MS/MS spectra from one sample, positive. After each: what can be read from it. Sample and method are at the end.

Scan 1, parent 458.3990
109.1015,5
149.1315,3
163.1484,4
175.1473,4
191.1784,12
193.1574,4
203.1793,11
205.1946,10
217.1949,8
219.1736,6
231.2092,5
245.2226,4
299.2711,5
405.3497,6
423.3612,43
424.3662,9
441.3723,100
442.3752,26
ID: The ion is C30H52NO2+. (p = 1.00). Observed at 15.1 min.

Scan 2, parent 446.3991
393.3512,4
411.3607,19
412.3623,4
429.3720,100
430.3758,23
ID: The ion is C29H52NO2+. (p = 1.00). Observed at 15.2 min.

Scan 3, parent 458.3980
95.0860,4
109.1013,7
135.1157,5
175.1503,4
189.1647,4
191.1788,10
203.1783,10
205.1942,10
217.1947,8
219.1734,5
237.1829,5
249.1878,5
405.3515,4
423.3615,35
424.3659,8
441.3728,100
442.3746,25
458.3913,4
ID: The ion is C30H52NO2+. (p = 1.00). Observed at 15.3 min.

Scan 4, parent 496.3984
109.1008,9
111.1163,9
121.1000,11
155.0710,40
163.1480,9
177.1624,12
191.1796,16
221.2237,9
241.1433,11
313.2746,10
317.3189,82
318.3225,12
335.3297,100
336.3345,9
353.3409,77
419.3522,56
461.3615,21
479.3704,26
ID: Ion C29H54NO5+, likely [M+NH4]+ of C29H50O5; structure open. (p = 0.98). Observed at 15.3 min.

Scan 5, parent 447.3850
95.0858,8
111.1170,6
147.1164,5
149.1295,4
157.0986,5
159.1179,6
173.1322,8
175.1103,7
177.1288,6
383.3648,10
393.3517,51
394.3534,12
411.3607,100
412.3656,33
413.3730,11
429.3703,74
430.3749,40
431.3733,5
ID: Ion C29H51O3+, likely [M+H]+ of C29H50O3; structure open. (p = 0.95). Observed at 15.1 min.

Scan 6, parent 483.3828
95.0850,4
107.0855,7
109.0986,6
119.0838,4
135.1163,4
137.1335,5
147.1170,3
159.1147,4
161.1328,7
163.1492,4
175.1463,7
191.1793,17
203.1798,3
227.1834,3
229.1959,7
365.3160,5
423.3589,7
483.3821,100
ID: The ion is C32H51O3+. (p = 0.99). Observed at 15.0 min.

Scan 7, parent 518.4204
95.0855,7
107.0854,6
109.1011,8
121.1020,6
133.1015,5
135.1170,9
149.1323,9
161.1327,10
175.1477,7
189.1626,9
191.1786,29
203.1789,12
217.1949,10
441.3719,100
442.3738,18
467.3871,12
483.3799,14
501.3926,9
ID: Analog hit: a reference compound | CC(=O)OC1CC(=O)C2(C)C(CCC3(C)C2CCC2C4(C)CCC(C(C)C)=C4CCC23C)C1(C)C | [M+NH4]+ | delta +18.0106 | +H2O. (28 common, 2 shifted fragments) Ion formula C32H56NO4+. The link is tentative. Observed at 15.3 min.

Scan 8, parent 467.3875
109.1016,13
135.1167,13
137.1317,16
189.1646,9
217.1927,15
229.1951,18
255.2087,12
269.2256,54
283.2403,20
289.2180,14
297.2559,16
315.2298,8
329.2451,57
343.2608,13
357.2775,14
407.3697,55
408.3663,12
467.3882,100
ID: The ion is C32H51O2+. (p = 0.94). Observed at 15.2 min.

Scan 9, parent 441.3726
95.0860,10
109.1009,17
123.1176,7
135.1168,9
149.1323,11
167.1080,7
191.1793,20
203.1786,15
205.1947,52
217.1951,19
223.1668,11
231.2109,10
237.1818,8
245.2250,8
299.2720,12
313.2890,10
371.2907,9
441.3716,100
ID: The ion is C30H49O2+. (p = 1.00). Observed at 15.2 min.

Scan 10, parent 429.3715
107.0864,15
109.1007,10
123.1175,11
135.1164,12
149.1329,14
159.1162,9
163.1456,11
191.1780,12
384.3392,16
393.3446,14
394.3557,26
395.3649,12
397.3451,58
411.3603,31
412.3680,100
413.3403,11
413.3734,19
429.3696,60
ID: The ion is C29H49O2+. (p = 1.00). Observed at 15.1 min.

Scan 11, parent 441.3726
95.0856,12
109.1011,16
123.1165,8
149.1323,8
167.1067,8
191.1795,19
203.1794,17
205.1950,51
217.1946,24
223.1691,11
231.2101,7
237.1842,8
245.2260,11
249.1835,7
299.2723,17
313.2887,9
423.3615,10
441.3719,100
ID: The ion is C30H49O2+. (p = 1.00). Observed at 15.1 min.

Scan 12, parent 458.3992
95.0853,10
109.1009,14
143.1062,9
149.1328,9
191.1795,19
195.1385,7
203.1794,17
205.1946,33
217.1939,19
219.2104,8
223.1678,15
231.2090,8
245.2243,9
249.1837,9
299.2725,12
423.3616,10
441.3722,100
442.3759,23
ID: The ion is C30H52NO2+. (p = 0.99). Observed at 15.3 min.

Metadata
Source given for the study: eudicotyledons
MS platform: Maxis II q-TOF
Preparation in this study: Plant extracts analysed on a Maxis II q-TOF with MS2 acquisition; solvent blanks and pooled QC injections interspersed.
Project: Various plant parts
